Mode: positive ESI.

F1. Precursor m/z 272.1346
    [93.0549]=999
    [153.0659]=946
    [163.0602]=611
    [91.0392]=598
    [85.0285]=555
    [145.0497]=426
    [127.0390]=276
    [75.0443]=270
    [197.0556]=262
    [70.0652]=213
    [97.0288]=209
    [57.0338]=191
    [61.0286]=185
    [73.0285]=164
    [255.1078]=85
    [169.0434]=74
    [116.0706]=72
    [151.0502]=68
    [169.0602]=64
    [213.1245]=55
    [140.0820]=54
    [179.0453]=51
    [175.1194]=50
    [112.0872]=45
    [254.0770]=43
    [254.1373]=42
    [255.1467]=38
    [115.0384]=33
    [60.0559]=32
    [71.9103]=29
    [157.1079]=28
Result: Ion formula C9H22NO8+; adduct and structure open. Elutes at 0.9 min.
Peaks: 57.0338: C3H5O+; 61.0286: C2H5O2+; 73.0285: C3H5O2+ (loss of C6H17NO6); 75.0443: C3H7O2+ (loss of C6H15NO6); 85.0285: C4H5O2+ (loss of C5H17NO6); 91.0392: C3H7O3+ (loss of C6H15NO5); 93.0549: C3H9O3+ (loss of C6H13NO5); 97.0288: C5H5O2+ (loss of C4H17NO6); 127.0390: C6H7O3+ (loss of C3H15NO5); 145.0497: C6H9O4+ (loss of C3H13NO4); 163.0602: C6H11O5+ (loss of C3H11NO3); 255.1078: C9H19O8+ (loss of NH3)

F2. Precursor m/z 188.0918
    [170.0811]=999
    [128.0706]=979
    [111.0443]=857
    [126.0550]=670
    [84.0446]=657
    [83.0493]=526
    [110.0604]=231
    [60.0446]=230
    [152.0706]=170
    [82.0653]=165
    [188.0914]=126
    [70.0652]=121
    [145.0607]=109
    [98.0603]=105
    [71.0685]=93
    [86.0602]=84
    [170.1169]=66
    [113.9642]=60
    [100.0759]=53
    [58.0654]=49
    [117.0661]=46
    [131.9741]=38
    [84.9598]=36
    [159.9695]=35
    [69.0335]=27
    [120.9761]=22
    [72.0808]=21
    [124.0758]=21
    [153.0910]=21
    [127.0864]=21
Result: Ion formula C8H14NO4+; adduct and structure open. Class: Organooxygen compounds. Elutes at 1.0 min.
Peaks: 58.0654: C3H8N+ (loss of C5H6O4); 60.0446: C2H6NO+ (loss of C6H8O3); 70.0652: C4H8N+ (loss of C4H6O4); 82.0653: C5H8N+ (loss of C3H6O4); 83.0493: C5H7O+ (loss of C3H7NO3); 84.0446: C4H6NO+ (loss of C4H8O3); 86.0602: C4H8NO+ (loss of C4H6O3); 98.0603: C5H8NO+ (loss of C3H6O3); 100.0759: C5H10NO+ (loss of C3H4O3); 110.0604: C6H8NO+ (loss of C2H6O3); 111.0443: C6H7O2+ (loss of C2H7NO2); 126.0550: C6H8NO2+ (loss of C2H6O2); 128.0706: C6H10NO2+ (loss of C2H4O2); 152.0706: C8H10NO2+ (loss of 2 H2O); 170.0811: C8H12NO3+ (loss of H2O); 188.0914: C8H14NO4+ (precursor)

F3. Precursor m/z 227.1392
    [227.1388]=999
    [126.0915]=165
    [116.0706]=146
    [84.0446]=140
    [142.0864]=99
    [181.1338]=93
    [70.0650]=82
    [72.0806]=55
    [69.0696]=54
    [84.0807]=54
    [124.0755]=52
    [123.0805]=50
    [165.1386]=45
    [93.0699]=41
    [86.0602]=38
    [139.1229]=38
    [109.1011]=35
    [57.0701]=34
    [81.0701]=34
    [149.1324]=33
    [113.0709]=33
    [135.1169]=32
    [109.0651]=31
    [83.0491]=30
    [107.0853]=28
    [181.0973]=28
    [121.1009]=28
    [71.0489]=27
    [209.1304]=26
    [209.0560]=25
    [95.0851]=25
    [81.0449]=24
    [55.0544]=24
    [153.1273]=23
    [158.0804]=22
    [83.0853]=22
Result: C11H19N2O3+; most likely C11H18N2O3 as [M+H]+. No structure assigned. Elutes at 1.1 min.
Peaks: 55.0544: C4H7+ (loss of C7H12N2O3); 57.0701: C4H9+ (loss of C7H10N2O3); 69.0696: C5H9+ (loss of C6H10N2O3); 70.0650: C4H8N+ (loss of C7H11NO3); 71.0489: C4H7O+ (loss of C7H12N2O2); 72.0806: C4H10N+ (loss of C7H9NO3); 81.0449: C4H5N2+ (loss of C7H14O3); 81.0701: C6H9+ (loss of C5H10N2O3); 83.0491: C5H7O+ (loss of C6H12N2O2); 83.0853: C6H11+ (loss of C5H8N2O3); 84.0446: C4H6NO+ (loss of C7H13NO2); 84.0807: C5H10N+ (loss of C6H9NO3); 86.0602: C4H8NO+ (loss of C7H11NO2); 93.0699: C7H9+ (loss of C4H10N2O3); 95.0851: C7H11+ (loss of C4H8N2O3); 107.0853: C8H11+ (loss of C3H8N2O3); 109.0651: C7H9O+ (loss of C4H10N2O2); 109.1011: C8H13+ (loss of C3H6N2O3); 113.0709: C5H9N2O+ (loss of C6H10O2); 116.0706: C5H10NO2+ (loss of C6H9NO); 121.1009: C9H13+ (loss of C2H6N2O3); 123.0805: C8H11O+ (loss of C3H8N2O2); 124.0755: C7H10NO+ (loss of C4H9NO2); 126.0915: C7H12NO+ (loss of C4H7NO2); 135.1169: C10H15+ (loss of CH4N2O3); 139.1229: C8H15N2+ (loss of C3H4O3); 142.0864: C7H12NO2+ (loss of C4H7NO); 153.1273: C10H17O+ (loss of CH2N2O2); 158.0804: C7H12NO3+ (loss of C4H7N); 165.1386: C10H17N2+ (loss of CH2O3); 181.0973: C9H13N2O2+ (loss of C2H6O); 181.1338: C10H17N2O+ (loss of CH2O2); 227.1388: C11H19N2O3+ (precursor)

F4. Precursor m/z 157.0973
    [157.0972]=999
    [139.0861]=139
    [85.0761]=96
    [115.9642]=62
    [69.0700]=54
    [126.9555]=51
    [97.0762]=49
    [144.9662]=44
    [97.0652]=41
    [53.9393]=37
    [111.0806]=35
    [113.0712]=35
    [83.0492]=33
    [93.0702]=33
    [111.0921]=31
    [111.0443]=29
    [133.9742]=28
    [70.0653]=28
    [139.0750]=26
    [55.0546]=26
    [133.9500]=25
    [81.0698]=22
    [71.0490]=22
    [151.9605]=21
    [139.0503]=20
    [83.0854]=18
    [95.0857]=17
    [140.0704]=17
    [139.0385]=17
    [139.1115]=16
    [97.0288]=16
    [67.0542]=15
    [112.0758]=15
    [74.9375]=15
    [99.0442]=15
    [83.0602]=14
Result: Ion formula C7H13N2O2+; adduct and structure open. Elutes at 1.1 min.
Peaks: 55.0546: C4H7+ (loss of C3H6N2O2); 67.0542: C5H7+ (loss of C2H6N2O2); 69.0700: C5H9+ (loss of C2H4N2O2); 70.0653: C4H8N+ (loss of C3H5NO2); 71.0490: C4H7O+ (loss of C3H6N2O); 81.0698: C6H9+ (loss of CH4N2O2); 83.0492: C5H7O+ (loss of C2H6N2O); 83.0602: C4H7N2+ (loss of C3H6O2); 83.0854: C6H11+ (loss of CH2N2O2); 85.0761: C4H9N2+ (loss of C3H4O2); 97.0288: C5H5O2+ (loss of C2H8N2); 97.0652: C6H9O+ (loss of CH4N2O); 97.0762: C5H9N2+ (loss of C2H4O2); 99.0442: C5H7O2+ (loss of C2H6N2); 111.0443: C6H7O2+ (loss of CH6N2); 111.0921: C6H11N2+ (loss of CH2O2); 112.0758: C6H10NO+ (loss of CH3NO); 113.0712: C5H9N2O+ (loss of C2H4O); 139.0861: C7H11N2O+ (loss of H2O); 140.0704: C7H10NO2+ (loss of NH3); 157.0972: C7H13N2O2+ (precursor)

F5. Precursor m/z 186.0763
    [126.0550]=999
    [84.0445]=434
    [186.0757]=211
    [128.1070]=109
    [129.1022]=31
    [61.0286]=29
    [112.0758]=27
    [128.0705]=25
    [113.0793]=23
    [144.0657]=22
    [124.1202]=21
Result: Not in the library, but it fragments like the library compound (CCNC(CCCC(=O)O)C(=O)O) offset by -4.0313 = -H4. Ion C8H12NO4+, neutral C8H11NO4. The formula is firmer than the structure. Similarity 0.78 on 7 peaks. Elutes at 1.1 min.
Peaks: 84.0445: C4H6NO+ (loss of C4H6O3); 112.0758: C6H10NO+ (loss of C2H2O3); 126.0550: C6H8NO2+ (loss of C2H4O2); 144.0657: C6H10NO3+ (loss of C2H2O); 186.0757: C8H12NO4+ (precursor)

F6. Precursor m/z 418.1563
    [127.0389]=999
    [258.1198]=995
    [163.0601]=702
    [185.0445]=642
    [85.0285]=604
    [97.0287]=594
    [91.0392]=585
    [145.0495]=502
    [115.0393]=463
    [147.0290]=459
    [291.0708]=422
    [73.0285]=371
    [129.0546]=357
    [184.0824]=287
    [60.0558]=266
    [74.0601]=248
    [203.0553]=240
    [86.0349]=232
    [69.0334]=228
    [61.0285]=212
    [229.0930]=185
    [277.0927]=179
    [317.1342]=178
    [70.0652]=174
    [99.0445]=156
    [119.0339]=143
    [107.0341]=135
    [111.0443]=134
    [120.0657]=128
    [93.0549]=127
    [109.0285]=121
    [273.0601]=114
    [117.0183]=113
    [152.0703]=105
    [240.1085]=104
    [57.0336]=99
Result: Ion formula C14H28NO13+; adduct and structure open. Elutes at 1.1 min.
Peaks: 57.0336: C3H5O+; 61.0285: C2H5O2+; 69.0334: C4H5O+; 73.0285: C3H5O2+; 85.0285: C4H5O2+; 91.0392: C3H7O3+; 93.0549: C3H9O3+; 97.0287: C5H5O2+; 99.0445: C5H7O2+; 107.0341: C3H7O4+; 109.0285: C6H5O2+; 111.0443: C6H7O2+; 115.0393: C5H7O3+; 117.0183: C4H5O4+; 119.0339: C4H7O4+; 127.0389: C6H7O3+; 129.0546: C6H9O3+; 145.0495: C6H9O4+; 147.0290: C5H7O5+; 152.0703: C8H10NO2+; 163.0601: C6H11O5+; 184.0824: C5H14NO6+; 185.0445: C8H9O5+; 203.0553: C8H11O6+; 240.1085: C8H18NO7+ (loss of C6H10O6); 273.0601: C11H13O8+ (loss of C3H15NO5); 277.0927: C11H17O8+ (loss of C3H11NO5); 291.0708: C11H15O9+ (loss of C3H13NO4)

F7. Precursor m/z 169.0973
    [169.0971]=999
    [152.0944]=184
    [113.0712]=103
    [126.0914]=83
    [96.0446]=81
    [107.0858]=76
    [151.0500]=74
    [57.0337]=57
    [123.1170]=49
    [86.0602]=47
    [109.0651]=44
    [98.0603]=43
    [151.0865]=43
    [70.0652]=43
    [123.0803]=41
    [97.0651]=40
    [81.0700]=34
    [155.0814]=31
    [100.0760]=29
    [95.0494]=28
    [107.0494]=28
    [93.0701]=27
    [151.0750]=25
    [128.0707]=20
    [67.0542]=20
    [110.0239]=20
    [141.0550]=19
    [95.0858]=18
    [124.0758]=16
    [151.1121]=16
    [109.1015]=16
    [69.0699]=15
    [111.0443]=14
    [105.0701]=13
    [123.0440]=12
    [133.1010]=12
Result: Ion formula C8H13N2O2+; adduct and structure open. Elutes at 1.2 min.
Peaks: 57.0337: C3H5O+ (loss of C5H8N2O); 67.0542: C5H7+ (loss of C3H6N2O2); 69.0699: C5H9+ (loss of C3H4N2O2); 70.0652: C4H8N+ (loss of C4H5NO2); 81.0700: C6H9+ (loss of C2H4N2O2); 86.0602: C4H8NO+ (loss of C4H5NO); 93.0701: C7H9+ (loss of CH4N2O2); 95.0494: C6H7O+ (loss of C2H6N2O); 95.0858: C7H11+ (loss of CH2N2O2); 96.0446: C5H6NO+ (loss of C3H7NO); 97.0651: C6H9O+ (loss of C2H4N2O); 98.0603: C5H8NO+ (loss of C3H5NO); 100.0760: C5H10NO+ (loss of C3H3NO); 107.0494: C7H7O+ (loss of CH6N2O); 109.0651: C7H9O+ (loss of CH4N2O); 110.0239: C5H4NO2+ (loss of C3H9N); 111.0443: C6H7O2+ (loss of C2H6N2); 113.0712: C5H9N2O+ (loss of C3H4O); 123.0440: C7H7O2+ (loss of CH6N2); 124.0758: C7H10NO+ (loss of CH3NO); 126.0914: C7H12NO+ (loss of HNCO); 128.0707: C6H10NO2+ (loss of C2H3N); 151.0865: C8H11N2O+ (loss of H2O); 152.0944: C8H12N2O+•; 155.0814: C7H11N2O2+ (loss of CH2); 169.0971: C8H13N2O2+ (precursor)

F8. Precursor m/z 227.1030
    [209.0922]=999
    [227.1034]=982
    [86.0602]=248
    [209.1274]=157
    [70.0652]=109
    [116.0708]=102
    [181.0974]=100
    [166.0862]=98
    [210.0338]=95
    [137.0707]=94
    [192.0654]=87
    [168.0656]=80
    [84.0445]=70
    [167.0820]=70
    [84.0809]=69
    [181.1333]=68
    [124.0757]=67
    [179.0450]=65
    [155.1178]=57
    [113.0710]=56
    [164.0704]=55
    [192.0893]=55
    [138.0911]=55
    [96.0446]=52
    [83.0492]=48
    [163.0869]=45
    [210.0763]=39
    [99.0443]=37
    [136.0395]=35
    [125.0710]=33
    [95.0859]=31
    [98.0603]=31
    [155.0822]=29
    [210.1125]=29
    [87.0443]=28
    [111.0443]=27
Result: C10H15N2O4+; most likely C10H14N2O4 as [M+H]+. No structure assigned. Elutes at 1.2 min.
Possible structures for C10H14N2O4 [M+H]+ (probability): Cyclo(Pro-Glu), O=C(O)CCC1NC(=O)C2CCCN2C1=O: 0.07; Pelopurin B, O=C1N2CCCC2(O)C(=O)N2CCCC12O: 0.03; not listed: 0.90
Peaks: 70.0652: C4H8N+ (loss of C6H7NO4); 83.0492: C5H7O+ (loss of C5H8N2O3); 84.0445: C4H6NO+ (loss of C6H9NO3); 84.0809: C5H10N+ (loss of C5H5NO4); 86.0602: C4H8NO+ (loss of C6H7NO3); 96.0446: C5H6NO+ (loss of C5H9NO3); 113.0710: C5H9N2O+ (loss of C5H6O3); 116.0708: C5H10NO2+ (loss of C5H5NO2); 124.0757: C7H10NO+ (loss of C3H5NO3); 137.0707: C7H9N2O+ (loss of C3H6O3); 138.0911: C8H12NO+ (loss of C2H3NO3); 155.1178: C8H15N2O+ (loss of C2O3); 163.0869: C9H11N2O+ (loss of CH2O2 + H2O); 164.0704: C9H10NO2+ (loss of CH5NO2); 166.0862: C9H12NO2+ (loss of CH3NO2); 167.0820: C8H11N2O2+ (loss of C2H4O2); 168.0656: C8H10NO3+ (loss of C2H5NO); 179.0450: C8H7N2O3+ (loss of C2H8O); 181.0974: C9H13N2O2+ (loss of CH2O2); 192.0654: C10H10NO3+ (loss of H2O + NH3); 209.0922: C10H13N2O3+ (loss of H2O); 227.1034: C10H15N2O4+ (precursor)

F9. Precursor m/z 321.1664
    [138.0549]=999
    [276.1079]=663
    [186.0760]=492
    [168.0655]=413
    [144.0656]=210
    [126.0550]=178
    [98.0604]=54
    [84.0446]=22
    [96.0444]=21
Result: Ion formula C13H25N2O7+; adduct and structure open. Class: Organooxygen compounds. Elutes at 1.3 min.
Peaks: 98.0604: C5H8NO+; 126.0550: C6H8NO2+ (loss of C7H17NO5); 138.0549: C7H8NO2+ (loss of C6H17NO5); 144.0656: C6H10NO3+ (loss of C7H15NO4); 168.0655: C8H10NO3+ (loss of C5H15NO4); 186.0760: C8H12NO4+ (loss of C5H13NO3); 276.1079: C11H18NO7+ (loss of C2H7N)

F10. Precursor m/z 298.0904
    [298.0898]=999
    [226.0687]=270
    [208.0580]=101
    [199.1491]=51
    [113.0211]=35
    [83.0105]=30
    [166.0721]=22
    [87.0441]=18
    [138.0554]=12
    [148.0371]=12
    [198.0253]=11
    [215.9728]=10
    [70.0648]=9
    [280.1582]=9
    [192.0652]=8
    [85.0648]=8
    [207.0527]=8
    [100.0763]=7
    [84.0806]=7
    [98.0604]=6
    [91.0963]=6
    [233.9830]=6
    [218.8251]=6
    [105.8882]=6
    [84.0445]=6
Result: Ion formula C11H17NNaO7+; adduct and structure open. Elutes at 1.3 min.
Peaks: 83.0105: C2H4NaO2+; 87.0441: C4H7O2+; 113.0211: C3H6NaO3+ (loss of C8H11NO4); 138.0554: C7H8NO2+ (loss of C4H9NaO5); 148.0371: C6H7NNaO2+ (loss of C5H10O5); 208.0580: C8H11NNaO4+ (loss of C3H6O3); 226.0687: C8H13NNaO5+ (loss of C3H4O2); 298.0898: C11H17NNaO7+ (precursor)

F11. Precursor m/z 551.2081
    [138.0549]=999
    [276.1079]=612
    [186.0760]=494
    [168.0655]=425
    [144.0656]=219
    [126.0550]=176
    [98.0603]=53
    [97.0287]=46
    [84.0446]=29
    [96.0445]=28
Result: Ion formula C22H35N2O14+; adduct and structure open. Elutes at 1.3 min.
Peaks: 97.0287: C5H5O2+; 98.0603: C5H8NO+; 126.0550: C6H8NO2+; 138.0549: C7H8NO2+; 144.0656: C6H10NO3+; 168.0655: C8H10NO3+; 186.0760: C8H12NO4+; 276.1079: C11H18NO7+

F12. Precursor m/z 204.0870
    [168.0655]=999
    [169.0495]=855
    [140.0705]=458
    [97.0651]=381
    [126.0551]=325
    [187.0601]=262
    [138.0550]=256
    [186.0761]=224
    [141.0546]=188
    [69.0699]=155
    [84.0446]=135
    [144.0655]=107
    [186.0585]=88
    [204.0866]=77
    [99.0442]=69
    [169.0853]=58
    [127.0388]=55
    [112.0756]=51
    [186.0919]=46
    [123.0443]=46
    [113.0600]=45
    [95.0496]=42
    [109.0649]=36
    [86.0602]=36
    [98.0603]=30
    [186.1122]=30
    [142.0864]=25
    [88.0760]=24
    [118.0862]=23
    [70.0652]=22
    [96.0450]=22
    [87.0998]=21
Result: Ion formula C8H14NO5+; adduct and structure open. Elutes at 1.4 min.
Peaks: 69.0699: C5H9+ (loss of C3H5NO5); 84.0446: C4H6NO+ (loss of C4H8O4); 95.0496: C6H7O+ (loss of C2H7NO4); 97.0651: C6H9O+ (loss of C2H5NO4); 99.0442: C5H7O2+ (loss of C3H7NO3); 112.0756: C6H10NO+ (loss of C2H4O4); 113.0600: C6H9O2+ (loss of C2H5NO3); 123.0443: C7H7O2+ (loss of CH7NO3); 126.0551: C6H8NO2+ (loss of C2H6O3); 127.0388: C6H7O3+ (loss of C2H7NO2); 138.0550: C7H8NO2+ (loss of CH6O3); 140.0705: C7H10NO2+ (loss of CH2O2 + H2O); 141.0546: C7H9O3+ (loss of CH5NO2); 144.0655: C6H10NO3+ (loss of C2H4O2); 168.0655: C8H10NO3+ (loss of 2 H2O); 169.0495: C8H9O4+ (loss of H2O + NH3); 186.0761: C8H12NO4+ (loss of H2O); 187.0601: C8H11O5+ (loss of NH3); 204.0866: C8H14NO5+ (precursor)

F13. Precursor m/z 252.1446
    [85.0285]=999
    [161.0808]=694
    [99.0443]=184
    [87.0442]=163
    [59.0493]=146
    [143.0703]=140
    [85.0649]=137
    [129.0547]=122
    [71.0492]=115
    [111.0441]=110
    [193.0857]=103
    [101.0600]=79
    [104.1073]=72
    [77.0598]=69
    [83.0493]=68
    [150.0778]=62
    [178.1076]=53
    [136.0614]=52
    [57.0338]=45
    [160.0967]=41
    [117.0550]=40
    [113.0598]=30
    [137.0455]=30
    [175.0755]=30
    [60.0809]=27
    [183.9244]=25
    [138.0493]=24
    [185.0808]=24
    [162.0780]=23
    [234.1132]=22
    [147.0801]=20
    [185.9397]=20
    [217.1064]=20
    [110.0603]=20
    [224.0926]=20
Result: Ion formula C10H22NO6+; adduct and structure open. Elutes at 1.5 min.
Peaks: 57.0338: C3H5O+ (loss of C7H17NO5); 59.0493: C3H7O+ (loss of C7H15NO5); 71.0492: C4H7O+ (loss of C6H15NO5); 77.0598: C3H9O2+ (loss of C7H13NO4); 83.0493: C5H7O+ (loss of C5H15NO5); 85.0285: C4H5O2+ (loss of C6H17NO4); 85.0649: C5H9O+ (loss of C5H13NO5); 87.0442: C4H7O2+ (loss of C6H15NO4); 99.0443: C5H7O2+ (loss of C5H15NO4); 101.0600: C5H9O2+ (loss of C5H13NO4); 111.0441: C6H7O2+ (loss of C4H15NO4); 117.0550: C5H9O3+ (loss of C5H13NO3); 129.0547: C6H9O3+ (loss of C4H13NO3); 143.0703: C7H11O3+ (loss of C3H11NO3); 160.0967: C7H14NO3+ (loss of C3H8O3); 161.0808: C7H13O4+ (loss of C3H9NO2); 178.1076: C7H16NO4+ (loss of C3H6O2)

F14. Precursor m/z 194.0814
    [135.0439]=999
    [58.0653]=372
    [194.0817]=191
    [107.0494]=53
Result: Ion formula C10H12NO3+; adduct and structure open. Elutes at 2.2 min.
Possible structures for C10H11NO3 [M+H]+ (probability): Phenylacetylglycine, O=C(O)CNC(=O)Cc1ccccc1: 0.22; not listed: 0.78
Peaks: 58.0653: C3H8N+ (loss of C7H4O3); 107.0494: C7H7O+ (loss of C3H5NO2); 135.0439: C8H7O2+ (loss of C2H5NO); 194.0817: C10H12NO3+ (precursor)

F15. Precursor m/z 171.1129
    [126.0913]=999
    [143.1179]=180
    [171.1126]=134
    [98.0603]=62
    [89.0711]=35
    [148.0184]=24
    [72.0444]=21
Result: Ion formula C8H15N2O2+; adduct and structure open. Elutes at 2.2 min.
Possible structures for C8H14N2O2 [M+H]+ (probability): Levetiracetam, CCC(C(N)=O)N1CCCC1=O: 0.10; N-(3-formamidopropyl)but-2-enamide, CC=CC(=O)NCCCNC=O: 0.03; not listed: 0.87
Peaks: 98.0603: C5H8NO+ (loss of C3H7NO); 126.0913: C7H12NO+ (loss of CH3NO); 143.1179: C7H15N2O+ (loss of CO); 171.1126: C8H15N2O2+ (precursor)

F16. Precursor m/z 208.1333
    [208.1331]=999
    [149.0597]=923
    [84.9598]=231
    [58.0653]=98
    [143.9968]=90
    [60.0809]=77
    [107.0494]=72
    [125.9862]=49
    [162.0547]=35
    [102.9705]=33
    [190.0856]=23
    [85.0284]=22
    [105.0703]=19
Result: Ion formula C12H18NO2+; adduct and structure open. Elutes at 2.4 min.
Peaks: 58.0653: C3H8N+ (loss of C9H10O2); 60.0809: C3H10N+ (loss of C9H8O2); 107.0494: C7H7O+ (loss of C5H11NO); 149.0597: C9H9O2+ (loss of C3H9N); 208.1331: C12H18NO2+ (precursor)

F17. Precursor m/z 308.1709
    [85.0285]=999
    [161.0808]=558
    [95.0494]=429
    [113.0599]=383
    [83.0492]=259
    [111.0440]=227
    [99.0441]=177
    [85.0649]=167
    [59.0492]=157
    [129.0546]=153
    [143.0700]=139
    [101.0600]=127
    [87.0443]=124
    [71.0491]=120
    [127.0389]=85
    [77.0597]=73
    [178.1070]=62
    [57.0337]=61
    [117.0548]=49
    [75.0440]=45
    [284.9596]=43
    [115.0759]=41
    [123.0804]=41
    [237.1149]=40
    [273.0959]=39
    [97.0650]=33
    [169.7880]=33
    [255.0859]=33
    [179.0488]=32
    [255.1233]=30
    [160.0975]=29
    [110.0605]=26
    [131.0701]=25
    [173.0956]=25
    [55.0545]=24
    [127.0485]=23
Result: C13H26NO7+; most likely C13H22O7 as [M+NH4]+. No structure assigned. Elutes at 2.4 min.
Peaks: 57.0337: C3H5O+; 59.0492: C3H7O+; 71.0491: C4H7O+; 75.0440: C3H7O2+; 77.0597: C3H9O2+; 83.0492: C5H7O+; 85.0285: C4H5O2+; 85.0649: C5H9O+; 87.0443: C4H7O2+; 95.0494: C6H7O+; 99.0441: C5H7O2+; 101.0600: C5H9O2+; 111.0440: C6H7O2+ (loss of C7H19NO5); 113.0599: C6H9O2+ (loss of C7H17NO5); 115.0759: C6H11O2+ (loss of C7H15NO5); 117.0548: C5H9O3+ (loss of C8H17NO4); 123.0804: C8H11O+ (loss of C5H15NO6); 127.0389: C6H7O3+ (loss of C7H19NO4); 129.0546: C6H9O3+ (loss of C7H17NO4); 143.0700: C7H11O3+ (loss of C6H15NO4); 161.0808: C7H13O4+ (loss of C6H13NO3); 178.1070: C7H16NO4+ (loss of C6H10O3)

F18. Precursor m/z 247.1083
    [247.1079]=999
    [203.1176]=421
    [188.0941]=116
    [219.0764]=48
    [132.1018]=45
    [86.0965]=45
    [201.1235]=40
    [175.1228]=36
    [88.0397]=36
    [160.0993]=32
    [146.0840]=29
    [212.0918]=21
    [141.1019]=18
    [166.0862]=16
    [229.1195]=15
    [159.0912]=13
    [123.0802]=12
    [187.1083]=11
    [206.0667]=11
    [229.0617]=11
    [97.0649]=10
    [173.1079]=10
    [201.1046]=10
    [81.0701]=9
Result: C13H15N2O3+; most likely C13H14N2O3 as [M+H]+. No structure assigned. Elutes at 2.4 min.
Possible structures for C13H14N2O3 [M+H]+ (probability): CCC1(O)C(=O)OCc2cn3cc(C)nc3cc21 (in silico): 0.19; not listed: 0.81
Peaks: 88.0397: C3H6NO2+ (loss of C10H9NO); 175.1228: C11H15N2+ (loss of C2O3); 188.0941: C11H12N2O+•; 203.1176: C12H15N2O+ (loss of CO2); 219.0764: C11H11N2O3+ (loss of C2H4); 247.1079: C13H15N2O3+ (precursor)

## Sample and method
Source given for the study: Cyanobacteria
Mass spectrometer: Q Exactive
Preparation in this study: DOM extracted on PPL solid-phase cartridges; LC-MS/MS on a Q Exactive.
Study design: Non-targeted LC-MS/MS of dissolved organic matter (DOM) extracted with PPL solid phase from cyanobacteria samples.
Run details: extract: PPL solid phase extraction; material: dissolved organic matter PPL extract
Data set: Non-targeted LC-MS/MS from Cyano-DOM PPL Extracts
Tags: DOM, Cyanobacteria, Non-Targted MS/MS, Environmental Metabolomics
